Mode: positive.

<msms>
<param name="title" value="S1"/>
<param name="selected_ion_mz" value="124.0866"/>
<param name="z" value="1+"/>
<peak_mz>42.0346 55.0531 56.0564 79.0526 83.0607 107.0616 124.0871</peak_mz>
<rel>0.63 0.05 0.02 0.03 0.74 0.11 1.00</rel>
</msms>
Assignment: Ion formula C6H10N3+; adduct and structure open. (p = 1.00). Elutes at 14.7 min.
Annotated peaks: 42.0346 = C2H4N+ (loss of C4H6N2); 83.0607 = C4H7N2+ (loss of C2H3N); 124.0871 = precursor

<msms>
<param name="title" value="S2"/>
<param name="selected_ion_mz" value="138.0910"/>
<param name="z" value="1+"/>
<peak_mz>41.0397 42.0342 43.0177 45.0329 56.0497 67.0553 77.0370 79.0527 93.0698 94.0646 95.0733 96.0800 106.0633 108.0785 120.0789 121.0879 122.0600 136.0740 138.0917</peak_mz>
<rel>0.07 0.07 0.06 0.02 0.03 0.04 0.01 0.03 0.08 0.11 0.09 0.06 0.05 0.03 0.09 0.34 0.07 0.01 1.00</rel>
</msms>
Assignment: Likely formula C8H11NO ([M+H]+, ion C8H12NO+). (p = 0.85). Elutes at 14.8 min.
Annotated peaks: 42.0342 = C2H4N+ (loss of C6H8O); 43.0177 = C2H3O+ (loss of C6H9N); 45.0329 = C2H5O+ (loss of C6H7N); 56.0497 = C3H6N+ (loss of C5H6O); 93.0698 = C7H9+ (loss of CH3NO); 94.0646 = C6H8N+ (loss of C2H4O); 96.0800 = C6H10N+ (loss of C2H2O); 121.0879 = C8H11N+•; 122.0600 = C7H8NO+ (loss of CH4); 138.0917 = precursor

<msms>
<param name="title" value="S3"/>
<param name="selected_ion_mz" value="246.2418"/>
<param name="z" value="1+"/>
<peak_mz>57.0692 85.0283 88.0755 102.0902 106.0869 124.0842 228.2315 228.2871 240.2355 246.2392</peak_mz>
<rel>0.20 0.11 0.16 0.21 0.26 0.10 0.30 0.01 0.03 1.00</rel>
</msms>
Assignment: Not annotated. Elutes at 14.8 min.

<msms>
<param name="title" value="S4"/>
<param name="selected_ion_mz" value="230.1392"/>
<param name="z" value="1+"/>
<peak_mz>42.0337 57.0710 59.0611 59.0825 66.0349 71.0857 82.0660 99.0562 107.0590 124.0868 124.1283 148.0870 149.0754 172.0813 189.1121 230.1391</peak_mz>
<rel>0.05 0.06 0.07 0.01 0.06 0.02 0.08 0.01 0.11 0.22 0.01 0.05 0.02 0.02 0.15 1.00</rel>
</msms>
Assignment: Ion formula C12H16N5+; adduct and structure open. (p = 0.94). Elutes at 14.9 min.
Annotated peaks: 42.0337 = C2H4N+; 59.0611 = C2H7N2+; 71.0857 = C5H11+; 124.0868 = C6H10N3+; 148.0870 = C8H10N3+ (loss of C4H6N2); 189.1121 = C10H13N4+ (loss of C2H3N); 230.1391 = precursor

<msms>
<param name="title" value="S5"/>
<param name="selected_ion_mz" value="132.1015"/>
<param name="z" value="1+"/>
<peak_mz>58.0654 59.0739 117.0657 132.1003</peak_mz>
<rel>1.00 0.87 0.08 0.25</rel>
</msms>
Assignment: Likely formula C6H13NO2 ([M+H]+, ion C6H14NO2+). (p = 0.91). Elutes at 14.9 min.
Annotated peaks: 58.0654 = C3H8N+ (loss of C3H6O2); 132.1003 = precursor
Possible structures for C6H13NO2 [M+H]+ (probability): 28% Alanine betaine, CC(C(=O)[O-])[N+](C)(C)C; 72% something else

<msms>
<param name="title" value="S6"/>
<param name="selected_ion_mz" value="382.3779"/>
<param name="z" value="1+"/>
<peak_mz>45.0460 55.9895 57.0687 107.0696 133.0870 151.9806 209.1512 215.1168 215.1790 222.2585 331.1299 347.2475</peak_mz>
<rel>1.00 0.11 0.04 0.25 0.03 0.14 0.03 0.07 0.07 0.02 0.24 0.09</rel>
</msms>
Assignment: Not annotated. Elutes at 15.1 min.

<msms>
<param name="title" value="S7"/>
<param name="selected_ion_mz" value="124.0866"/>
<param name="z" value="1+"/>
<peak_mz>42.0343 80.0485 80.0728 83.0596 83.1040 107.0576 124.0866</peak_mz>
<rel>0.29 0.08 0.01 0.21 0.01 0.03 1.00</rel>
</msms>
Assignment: Ion formula C6H10N3+; adduct and structure open. (p = 1.00). Elutes at 15.2 min.
Annotated peaks: 42.0343 = C2H4N+ (loss of C4H6N2); 80.0485 = C5H6N+ (loss of CH4N2); 83.0596 = C4H7N2+ (loss of C2H3N); 124.0866 = precursor

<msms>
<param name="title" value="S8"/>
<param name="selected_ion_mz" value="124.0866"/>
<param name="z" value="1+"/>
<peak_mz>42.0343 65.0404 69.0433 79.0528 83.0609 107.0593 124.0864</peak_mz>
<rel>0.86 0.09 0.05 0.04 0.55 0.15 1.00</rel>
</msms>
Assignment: Ion formula C6H10N3+; adduct and structure open. (p = 1.00). Elutes at 15.2 min.
Annotated peaks: 42.0343 = C2H4N+ (loss of C4H6N2); 83.0609 = C4H7N2+ (loss of C2H3N); 107.0593 = C6H7N2+ (loss of NH3); 124.0864 = precursor

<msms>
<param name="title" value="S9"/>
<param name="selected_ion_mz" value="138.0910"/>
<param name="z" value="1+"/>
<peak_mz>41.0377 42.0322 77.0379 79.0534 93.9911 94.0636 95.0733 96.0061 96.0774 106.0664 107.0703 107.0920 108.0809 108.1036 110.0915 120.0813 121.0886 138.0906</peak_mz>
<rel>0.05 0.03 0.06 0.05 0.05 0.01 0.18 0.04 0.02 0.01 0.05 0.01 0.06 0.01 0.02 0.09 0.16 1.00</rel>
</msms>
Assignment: Ion formula C8H12NO+; adduct and structure open. (p = 1.00). Elutes at 15.3 min.
Annotated peaks: 41.0377 = C3H5+ (loss of C5H7NO); 77.0379 = C6H5+ (loss of C2H7NO); 79.0534 = C6H7+ (loss of C2H5NO); 108.0809 = C7H10N+ (loss of CH2O); 120.0813 = C8H10N+ (loss of H2O); 121.0886 = C8H11N+•; 138.0906 = precursor
Possible structures (probability): 24% 2,4,6-Trimethylpyridine 1-oxide, Cc1cc(C)[n+]([O-])c(C)c1 as [M+H]+; 13% 1-hydroxy-2,4,5-trimethylpyridin-1-ium, Cc1cc(C)[n+](O)cc1C as [M]+; 9% 1-hydroxy-2,3,6-trimethylpyridin-1-ium, Cc1ccc(C)[n+](O)c1C as [M]+; 7% 1-hydroxy-2,3,4-trimethylpyridin-1-ium, Cc1cc[n+](O)c(C)c1C as [M]+; 4% 2,3,5-trimethyl-1-oxidopyridin-1-ium, Cc1cc(C)c(C)[n+]([O-])c1 as [M+H]+; 43% something else

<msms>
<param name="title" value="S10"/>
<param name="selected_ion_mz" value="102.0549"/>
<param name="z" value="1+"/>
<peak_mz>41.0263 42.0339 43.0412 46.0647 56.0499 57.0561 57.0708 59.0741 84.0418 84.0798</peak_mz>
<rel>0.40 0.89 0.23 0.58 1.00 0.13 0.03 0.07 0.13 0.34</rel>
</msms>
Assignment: Likely formula C4H7NO2 ([M+H]+, ion C4H8NO2+). (p = 0.92). Elutes at 15.3 min.
Annotated peaks: 42.0339 = C2H4N+ (loss of C2H4O2); 46.0647 = C2H8N+ (loss of C2O2); 56.0499 = C3H6N+ (loss of CH2O2)

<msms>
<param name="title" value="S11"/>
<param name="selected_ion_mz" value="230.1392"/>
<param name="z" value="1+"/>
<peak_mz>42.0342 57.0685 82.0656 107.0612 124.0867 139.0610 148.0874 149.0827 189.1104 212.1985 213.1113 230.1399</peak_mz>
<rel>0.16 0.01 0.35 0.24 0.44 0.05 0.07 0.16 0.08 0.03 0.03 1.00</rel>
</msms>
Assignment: Ion formula C12H16N5+; adduct and structure open. Likely class: Diazines. (p = 0.94). Elutes at 15.4 min.
Annotated peaks: 42.0342 = C2H4N+; 82.0656 = C5H8N+; 124.0867 = C6H10N3+; 148.0874 = C8H10N3+ (loss of C4H6N2); 149.0827 = C7H9N4+ (loss of C5H7N); 230.1399 = precursor

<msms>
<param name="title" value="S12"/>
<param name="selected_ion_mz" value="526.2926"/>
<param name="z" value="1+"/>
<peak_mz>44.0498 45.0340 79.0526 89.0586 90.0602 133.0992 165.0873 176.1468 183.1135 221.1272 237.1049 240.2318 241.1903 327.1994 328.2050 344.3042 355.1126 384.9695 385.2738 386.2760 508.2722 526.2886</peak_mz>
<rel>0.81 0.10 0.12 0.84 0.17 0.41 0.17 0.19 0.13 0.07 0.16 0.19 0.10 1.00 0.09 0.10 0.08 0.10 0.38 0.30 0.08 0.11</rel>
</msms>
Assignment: [M+H]+ of LPE 22:6, C27H44NO7P (rule-based lipid annotation). The chain is known only by its carbons and double bonds. Elutes at 15.6 min.
Annotated peaks: 44.0498 = C2H6N+; 45.0340 = C2H5O+; 183.1135 = C7H20O3P+; 240.2318 = C15H30NO+; 327.1994 = C24H25N+•; 385.2738 = C25H37O3+; 526.2886 = precursor

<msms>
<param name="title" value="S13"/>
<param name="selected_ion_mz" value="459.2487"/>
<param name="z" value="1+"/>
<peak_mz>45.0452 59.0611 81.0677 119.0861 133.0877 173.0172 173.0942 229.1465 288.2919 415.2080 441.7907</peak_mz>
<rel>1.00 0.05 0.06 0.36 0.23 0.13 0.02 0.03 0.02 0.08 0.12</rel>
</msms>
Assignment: Unknown. Elutes at 15.6 min.

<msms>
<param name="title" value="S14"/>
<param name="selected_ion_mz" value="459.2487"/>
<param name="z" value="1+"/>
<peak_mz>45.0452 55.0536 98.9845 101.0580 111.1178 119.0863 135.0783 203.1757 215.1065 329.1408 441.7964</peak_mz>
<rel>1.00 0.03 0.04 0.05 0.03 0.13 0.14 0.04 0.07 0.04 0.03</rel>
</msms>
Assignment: No annotation. Elutes at 15.6 min.

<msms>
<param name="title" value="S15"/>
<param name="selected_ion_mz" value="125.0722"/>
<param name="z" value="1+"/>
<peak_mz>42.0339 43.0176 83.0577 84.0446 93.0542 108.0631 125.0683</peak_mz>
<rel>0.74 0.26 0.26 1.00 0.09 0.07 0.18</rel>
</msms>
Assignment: Ion formula C6H9N2O+; adduct and structure open. (p = 0.91). Elutes at 15.7 min.
Annotated peaks: 42.0339 = C2H4N+ (loss of C4H5NO); 43.0176 = C2H3O+ (loss of C4H6N2); 84.0446 = C4H6NO+ (loss of C2H3N)

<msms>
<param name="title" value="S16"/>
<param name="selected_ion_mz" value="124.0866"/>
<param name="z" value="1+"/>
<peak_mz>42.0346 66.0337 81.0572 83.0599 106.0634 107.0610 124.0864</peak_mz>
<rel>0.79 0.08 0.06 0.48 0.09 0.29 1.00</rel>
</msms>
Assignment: Ion formula C6H10N3+; adduct and structure open. (p = 1.00). Elutes at 15.8 min.
Annotated peaks: 42.0346 = C2H4N+ (loss of C4H6N2); 66.0337 = C4H4N+ (loss of C2H6N2); 83.0599 = C4H7N2+ (loss of C2H3N); 107.0610 = C6H7N2+ (loss of NH3); 124.0864 = precursor

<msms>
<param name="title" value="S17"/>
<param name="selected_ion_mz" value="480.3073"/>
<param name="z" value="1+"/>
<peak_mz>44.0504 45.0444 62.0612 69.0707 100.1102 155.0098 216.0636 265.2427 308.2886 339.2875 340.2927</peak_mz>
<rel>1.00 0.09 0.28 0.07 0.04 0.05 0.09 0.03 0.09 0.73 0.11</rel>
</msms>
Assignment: Fragments are those of a lysophosphatidylethanolamine. Mass fits LPE 18:1, C23H46NO7P, as [M+H]+. Double-bond position and branching are not determined. Elutes at 15.8 min.
Annotated peaks: 69.0707 = C5H9+; 155.0098 = C3H8O5P+; 216.0636 = C5H15NO6P+; 339.2875 = C21H39O3+

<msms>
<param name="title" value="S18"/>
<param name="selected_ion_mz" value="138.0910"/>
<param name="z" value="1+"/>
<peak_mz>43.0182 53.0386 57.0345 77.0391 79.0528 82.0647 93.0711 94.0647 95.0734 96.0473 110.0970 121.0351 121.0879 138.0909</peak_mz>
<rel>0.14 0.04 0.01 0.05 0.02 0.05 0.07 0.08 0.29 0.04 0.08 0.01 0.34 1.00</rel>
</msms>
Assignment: Likely formula C8H11NO ([M+H]+, ion C8H12NO+). (p = 0.72). Elutes at 15.8 min.
Annotated peaks: 43.0182 = C2H3O+ (loss of C6H9N); 53.0386 = C4H5+ (loss of C4H7NO); 77.0391 = C6H5+ (loss of C2H7NO); 82.0647 = C5H8N+ (loss of C3H4O); 94.0647 = C6H8N+ (loss of C2H4O); 110.0970 = C7H12N+ (loss of CO); 121.0879 = C8H11N+•; 138.0909 = precursor
Possible structures (probability): 25% 2,4,6-Trimethylpyridine 1-oxide, Cc1cc(C)[n+]([O-])c(C)c1 as [M+H]+; 13% 1-hydroxy-2,4,5-trimethylpyridin-1-ium, Cc1cc(C)[n+](O)cc1C as [M]+; 9% 1-hydroxy-2,3,6-trimethylpyridin-1-ium, Cc1ccc(C)[n+](O)c1C as [M]+; 7% 1-hydroxy-2,3,4-trimethylpyridin-1-ium, Cc1cc[n+](O)c(C)c1C as [M]+; 4% 2,3,5-trimethyl-1-oxidopyridin-1-ium, Cc1cc(C)c(C)[n+]([O-])c1 as [M+H]+; 42% something else

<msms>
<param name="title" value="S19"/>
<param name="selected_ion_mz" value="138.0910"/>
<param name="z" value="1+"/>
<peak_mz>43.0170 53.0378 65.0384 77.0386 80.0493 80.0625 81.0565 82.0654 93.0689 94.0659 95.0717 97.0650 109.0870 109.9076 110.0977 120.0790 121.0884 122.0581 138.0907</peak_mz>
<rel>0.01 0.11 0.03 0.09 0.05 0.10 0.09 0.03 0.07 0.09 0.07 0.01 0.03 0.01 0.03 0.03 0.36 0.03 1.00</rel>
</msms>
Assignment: Likely formula C8H11NO ([M+H]+, ion C8H12NO+). (p = 0.98). Elutes at 15.9 min.
Annotated peaks: 53.0378 = C4H5+ (loss of C4H7NO); 65.0384 = C5H5+ (loss of C3H7NO); 77.0386 = C6H5+ (loss of C2H7NO); 80.0493 = C5H6N+ (loss of C3H6O); 93.0689 = C7H9+ (loss of CH3NO); 94.0659 = C6H8N+ (loss of C2H4O); 121.0884 = C8H11N+•; 138.0907 = precursor

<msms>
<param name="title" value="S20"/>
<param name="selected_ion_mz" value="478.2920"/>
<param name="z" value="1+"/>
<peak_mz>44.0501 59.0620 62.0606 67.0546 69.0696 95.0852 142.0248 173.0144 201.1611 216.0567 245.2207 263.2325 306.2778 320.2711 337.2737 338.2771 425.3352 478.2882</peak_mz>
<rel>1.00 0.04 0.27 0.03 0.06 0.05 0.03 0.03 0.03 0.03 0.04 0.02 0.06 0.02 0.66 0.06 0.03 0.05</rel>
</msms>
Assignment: lysophosphatidylethanolamine; LPE 18:2; C23H44NO7P; [M+H]+. The chain is known only by its carbons and double bonds. Elutes at 15.9 min.
Annotated peaks: 44.0501 = C2H6N+; 62.0606 = C2H8NO+; 69.0696 = C5H9+; 95.0852 = C7H11+; 306.2778 = C20H36NO+; 337.2737 = C21H37O3+; 478.2882 = precursor

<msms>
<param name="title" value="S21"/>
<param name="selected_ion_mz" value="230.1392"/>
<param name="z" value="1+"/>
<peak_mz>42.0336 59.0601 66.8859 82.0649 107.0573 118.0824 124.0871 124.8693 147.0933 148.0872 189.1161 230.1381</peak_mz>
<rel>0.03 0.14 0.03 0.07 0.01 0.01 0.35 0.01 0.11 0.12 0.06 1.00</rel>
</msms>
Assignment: Ion formula C12H16N5+; adduct and structure open. (p = 1.00). Elutes at 16.0 min.
Annotated peaks: 42.0336 = C2H4N+; 59.0601 = C2H7N2+; 82.0649 = C5H8N+; 124.0871 = C6H10N3+; 148.0872 = C8H10N3+ (loss of C4H6N2); 230.1381 = precursor

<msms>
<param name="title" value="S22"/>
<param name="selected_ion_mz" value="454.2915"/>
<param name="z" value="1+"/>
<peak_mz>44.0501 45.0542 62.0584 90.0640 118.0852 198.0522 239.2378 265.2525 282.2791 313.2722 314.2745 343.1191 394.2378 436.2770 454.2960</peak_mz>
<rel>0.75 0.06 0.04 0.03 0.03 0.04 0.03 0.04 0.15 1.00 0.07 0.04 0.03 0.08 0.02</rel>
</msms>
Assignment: Level 3: LPE 16:0 | C21H44NO7P | [M+H]+. The spectrum gives chain length, not branching or attachment site. Elutes at 16.0 min.
Annotated peaks: 44.0501 = C2H6N+; 198.0522 = C5H13NO5P+; 282.2791 = C18H36NO+; 313.2722 = C19H37O3+; 454.2960 = precursor

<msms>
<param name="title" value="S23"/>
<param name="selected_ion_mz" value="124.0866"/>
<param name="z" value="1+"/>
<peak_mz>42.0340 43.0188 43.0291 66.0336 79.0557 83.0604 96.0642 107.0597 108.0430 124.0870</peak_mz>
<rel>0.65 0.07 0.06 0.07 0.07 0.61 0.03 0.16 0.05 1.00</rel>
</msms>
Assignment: Ion formula C6H10N3+; adduct and structure open. (p = 1.00). Elutes at 16.3 min.
Annotated peaks: 42.0340 = C2H4N+ (loss of C4H6N2); 66.0336 = C4H4N+ (loss of C2H6N2); 83.0604 = C4H7N2+ (loss of C2H3N); 107.0597 = C6H7N2+ (loss of NH3); 124.0870 = precursor

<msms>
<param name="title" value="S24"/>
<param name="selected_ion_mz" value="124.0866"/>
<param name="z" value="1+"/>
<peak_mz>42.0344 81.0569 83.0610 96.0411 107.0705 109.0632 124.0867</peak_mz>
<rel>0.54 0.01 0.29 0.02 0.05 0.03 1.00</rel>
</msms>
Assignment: Ion formula C6H10N3+; adduct and structure open. (p = 1.00). Elutes at 16.3 min.
Annotated peaks: 42.0344 = C2H4N+ (loss of C4H6N2); 83.0610 = C4H7N2+ (loss of C2H3N); 124.0867 = precursor

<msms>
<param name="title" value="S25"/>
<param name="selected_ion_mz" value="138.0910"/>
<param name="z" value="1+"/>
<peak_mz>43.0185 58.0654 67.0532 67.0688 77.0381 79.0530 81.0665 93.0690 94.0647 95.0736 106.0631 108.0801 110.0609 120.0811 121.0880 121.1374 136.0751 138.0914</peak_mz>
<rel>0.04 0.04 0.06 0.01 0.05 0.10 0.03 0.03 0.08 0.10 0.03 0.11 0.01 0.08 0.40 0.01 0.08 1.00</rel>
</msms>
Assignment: Ion formula C8H12NO+; adduct and structure open. (p = 1.00). Elutes at 16.4 min.
Annotated peaks: 43.0185 = C2H3O+ (loss of C6H9N); 58.0654 = C3H8N+ (loss of C5H4O); 67.0532 = C5H7+ (loss of C3H5NO); 77.0381 = C6H5+ (loss of C2H7NO); 93.0690 = C7H9+ (loss of CH3NO); 94.0647 = C6H8N+ (loss of C2H4O); 108.0801 = C7H10N+ (loss of CH2O); 120.0811 = C8H10N+ (loss of H2O); 121.0880 = C8H11N+•; 138.0914 = precursor
Possible structures (probability): 8% 2,4,6-Trimethylpyridine 1-oxide, Cc1cc(C)[n+]([O-])c(C)c1 as [M+H]+; 6% 1-hydroxy-2,3,6-trimethylpyridin-1-ium, Cc1ccc(C)[n+](O)c1C as [M]+; 86% something else

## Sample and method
Species: Homo sapiens
Instrument: 6545 Q-TOF LC/MS
Project: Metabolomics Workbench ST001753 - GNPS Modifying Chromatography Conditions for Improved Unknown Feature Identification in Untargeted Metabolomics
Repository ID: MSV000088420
